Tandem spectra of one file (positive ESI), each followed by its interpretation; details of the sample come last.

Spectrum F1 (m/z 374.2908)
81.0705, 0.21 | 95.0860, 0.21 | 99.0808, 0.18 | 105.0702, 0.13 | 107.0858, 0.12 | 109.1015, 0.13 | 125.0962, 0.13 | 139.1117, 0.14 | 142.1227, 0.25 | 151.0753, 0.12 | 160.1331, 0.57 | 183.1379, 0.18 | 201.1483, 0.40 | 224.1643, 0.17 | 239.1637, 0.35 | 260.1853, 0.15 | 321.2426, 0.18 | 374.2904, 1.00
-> Level 4: C20H39NO5 | [M+H]+. Elutes at 3.6 min.
Peaks: m/z 374.2904 C20H40NO5+ precursor | m/z 321.2426 C20H33O3+ (loss of 2 H2O + NH3) | m/z 260.1853 C13H26NO4+ | m/z 201.1483 C11H21O3+ | m/z 183.1379 C11H19O2+ | m/z 160.1331 C8H18NO2+ | m/z 151.0753 C9H11O2+ | m/z 142.1227 C8H16NO+ | m/z 139.1117 C9H15O+ | m/z 109.1015 C8H13+ | m/z 107.0858 C8H11+ | m/z 105.0702 C8H9+ | m/z 99.0808 C6H11O+ | m/z 95.0860 C7H11+ | m/z 81.0705 C6H9+

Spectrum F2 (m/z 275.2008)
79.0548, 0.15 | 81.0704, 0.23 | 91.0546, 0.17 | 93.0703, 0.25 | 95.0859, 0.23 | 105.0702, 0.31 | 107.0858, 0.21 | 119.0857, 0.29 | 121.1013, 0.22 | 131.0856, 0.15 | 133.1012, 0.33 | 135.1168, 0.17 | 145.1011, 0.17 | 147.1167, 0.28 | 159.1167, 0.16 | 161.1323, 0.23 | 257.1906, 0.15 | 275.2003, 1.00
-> Composition C18H27O2+; not identified further. Likely class: Fatty Acyls. Confidence 1.00. Elutes at 3.7 min.
Peaks: m/z 275.2003 C18H27O2+ precursor | m/z 257.1906 C18H25O+ (loss of H2O) | m/z 161.1323 C12H17+ | m/z 159.1167 C12H15+ | m/z 147.1167 C11H15+ | m/z 145.1011 C11H13+ | m/z 131.0856 C10H11+ | m/z 119.0857 C9H11+ | m/z 107.0858 C8H11+ | m/z 105.0702 C8H9+ | m/z 95.0859 C7H11+ | m/z 93.0703 C7H9+ | m/z 91.0546 C7H7+ | m/z 81.0704 C6H9+ | m/z 79.0548 C6H7+

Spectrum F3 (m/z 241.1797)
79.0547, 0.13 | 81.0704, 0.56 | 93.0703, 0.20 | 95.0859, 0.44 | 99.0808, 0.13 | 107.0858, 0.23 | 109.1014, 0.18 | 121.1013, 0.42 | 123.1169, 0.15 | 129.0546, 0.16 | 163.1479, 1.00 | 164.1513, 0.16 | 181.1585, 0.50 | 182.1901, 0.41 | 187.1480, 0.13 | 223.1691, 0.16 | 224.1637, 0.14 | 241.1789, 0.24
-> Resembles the [M+H-H2O]+ spectrum of Brassylic acid (O=C(O)CCCCCCCCCCCC(=O)O, m/z 227.1642); the precursor differs by +CH2. Ion formula C14H25O3+. The scaffold is a hypothesis. Elutes at 3.7 min.
Peaks: m/z 241.1789 C14H25O3+ precursor | m/z 223.1691 C14H23O2+ (loss of H2O) | m/z 187.1480 C14H19+ (loss of 3 H2O) | m/z 181.1585 C12H21O+ (loss of C2H4O2) | m/z 163.1479 C12H19+ (loss of C2H6O3) | m/z 123.1169 C9H15+ | m/z 109.1014 C8H13+ | m/z 107.0858 C8H11+ | m/z 99.0808 C6H11O+ | m/z 95.0859 C7H11+ | m/z 93.0703 C7H9+ | m/z 81.0704 C6H9+ | m/z 79.0547 C6H7+

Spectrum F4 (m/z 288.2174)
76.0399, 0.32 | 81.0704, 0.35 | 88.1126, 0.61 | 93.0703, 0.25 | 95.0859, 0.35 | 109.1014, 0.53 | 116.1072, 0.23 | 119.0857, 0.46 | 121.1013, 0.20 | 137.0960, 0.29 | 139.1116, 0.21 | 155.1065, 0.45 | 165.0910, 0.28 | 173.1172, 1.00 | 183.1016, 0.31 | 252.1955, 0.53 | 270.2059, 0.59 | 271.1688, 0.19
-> Composition C15H30NO4+; not identified further. Confidence 1.00. Elutes at 3.7 min.
Peaks: m/z 270.2059 C15H28NO3+ (loss of H2O) | m/z 252.1955 C15H26NO2+ (loss of 2 H2O) | m/z 173.1172 C9H17O3+ | m/z 155.1065 C9H15O2+ | m/z 139.1116 C9H15O+ | m/z 137.0960 C9H13O+ | m/z 119.0857 C9H11+ | m/z 116.1072 C6H14NO+ | m/z 109.1014 C8H13+ | m/z 95.0859 C7H11+ | m/z 93.0703 C7H9+ | m/z 88.1126 C5H14N+ | m/z 81.0704 C6H9+ | m/z 76.0399 C2H6NO2+

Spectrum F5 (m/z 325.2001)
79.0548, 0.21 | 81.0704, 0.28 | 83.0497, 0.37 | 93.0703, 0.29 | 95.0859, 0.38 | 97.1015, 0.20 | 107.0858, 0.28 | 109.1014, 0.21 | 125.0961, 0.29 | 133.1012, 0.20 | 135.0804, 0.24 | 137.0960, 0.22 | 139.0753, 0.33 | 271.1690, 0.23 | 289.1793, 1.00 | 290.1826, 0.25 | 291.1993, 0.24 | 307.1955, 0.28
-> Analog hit: FA 18:2;O3 | [M+H-H2O]+ | delta +13.9793 | +O -H2. Ion formula C18H29O5+. The link is tentative. Elutes at 3.7 min.
Peaks: m/z 289.1793 C18H25O3+ (loss of 2 H2O) | m/z 271.1690 C18H23O2+ (loss of 3 H2O) | m/z 139.0753 C8H11O2+ | m/z 137.0960 C9H13O+ | m/z 135.0804 C9H11O+ | m/z 109.1014 C8H13+ | m/z 107.0858 C8H11+ | m/z 97.1015 C7H13+ | m/z 95.0859 C7H11+ | m/z 93.0703 C7H9+ | m/z 83.0497 C5H7O+ | m/z 81.0704 C6H9+ | m/z 79.0548 C6H7+

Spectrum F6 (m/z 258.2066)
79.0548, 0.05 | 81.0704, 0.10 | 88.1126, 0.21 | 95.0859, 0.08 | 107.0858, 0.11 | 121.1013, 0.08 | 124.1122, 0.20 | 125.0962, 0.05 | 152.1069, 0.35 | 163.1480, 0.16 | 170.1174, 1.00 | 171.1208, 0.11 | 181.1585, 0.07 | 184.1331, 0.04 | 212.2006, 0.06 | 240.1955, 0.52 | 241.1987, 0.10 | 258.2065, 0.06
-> Likely formula C14H27NO3 ([M+H]+, ion C14H28NO3+). Likely class: Fatty Acyls. Confidence 0.96. Elutes at 3.7 min.
Structure candidates for C14H27NO3 [M+H]+, most likely first: 9-oxo-9-(pentylamino)nonanoic acid, CCCCCNC(=O)CCCCCCCC(=O)O, p=0.26 | CCC(C)CNC(=O)CCCCCCCC(=O)O (in silico), p=0.07 | something else, p=0.67
Peaks: m/z 258.2065 C14H28NO3+ precursor | m/z 240.1955 C14H26NO2+ (loss of H2O) | m/z 212.2006 C13H26NO+ (loss of CH2O2) | m/z 184.1331 C10H18NO2+ (loss of C4H10O) | m/z 181.1585 C12H21O+ (loss of C2H7NO2) | m/z 170.1174 C9H16NO2+ (loss of C5H12O) | m/z 163.1480 C12H19+ (loss of C2H9NO3) | m/z 124.1122 C8H14N+ | m/z 107.0858 C8H11+ | m/z 95.0859 C7H11+ | m/z 88.1126 C5H14N+ | m/z 81.0704 C6H9+ | m/z 79.0548 C6H7+

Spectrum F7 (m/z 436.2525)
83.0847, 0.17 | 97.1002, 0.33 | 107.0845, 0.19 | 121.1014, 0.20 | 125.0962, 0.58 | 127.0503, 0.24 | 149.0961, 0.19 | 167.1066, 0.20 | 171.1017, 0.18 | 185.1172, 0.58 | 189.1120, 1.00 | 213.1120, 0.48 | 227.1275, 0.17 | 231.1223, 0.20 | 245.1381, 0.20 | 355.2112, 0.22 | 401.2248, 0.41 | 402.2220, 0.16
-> Likely formula C20H34O9 ([M+NH4]+, ion C20H38NO9+). Confidence 0.93. Elutes at 3.7 min.
Peaks: m/z 355.2112 C19H31O6+ (loss of CH7NO3) | m/z 245.1381 C12H21O5+ | m/z 231.1223 C11H19O5+ | m/z 227.1275 C12H19O4+ | m/z 213.1120 C11H17O4+ | m/z 189.1120 C9H17O4+ | m/z 185.1172 C10H17O3+ | m/z 171.1017 C9H15O3+ | m/z 167.1066 C10H15O2+ | m/z 149.0961 C10H13O+

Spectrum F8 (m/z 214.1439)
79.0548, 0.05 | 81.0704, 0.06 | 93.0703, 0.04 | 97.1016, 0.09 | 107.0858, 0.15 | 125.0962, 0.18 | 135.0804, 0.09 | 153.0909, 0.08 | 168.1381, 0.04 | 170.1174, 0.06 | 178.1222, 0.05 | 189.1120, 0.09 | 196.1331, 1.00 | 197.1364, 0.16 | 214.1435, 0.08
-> Composition C11H20NO3+; not identified further. Confidence 1.00. Elutes at 3.7 min.
Peaks: m/z 214.1435 C11H20NO3+ precursor | m/z 196.1331 C11H18NO2+ (loss of H2O) | m/z 178.1222 C11H16NO+ (loss of 2 H2O) | m/z 170.1174 C9H16NO2+ (loss of C2H4O) | m/z 168.1381 C10H18NO+ (loss of CH2O2) | m/z 153.0909 C9H13O2+ (loss of C2H7NO) | m/z 135.0804 C9H11O+ (loss of C2H9NO2) | m/z 107.0858 C8H11+ | m/z 97.1016 C7H13+ | m/z 93.0703 C7H9+ | m/z 81.0704 C6H9+ | m/z 79.0548 C6H7+

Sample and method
Species named by the depositors: Homo sapiens
Instrument: Q Exactive
Preparation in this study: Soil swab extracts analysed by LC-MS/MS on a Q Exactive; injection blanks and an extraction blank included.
Sample: material: soil beneath corpse left hip; time: 18 days since placement; treatment: corpse decomposition; setting: pine forest; health: post rupture
Data set: Soil from Forensics Body Decomposition Project
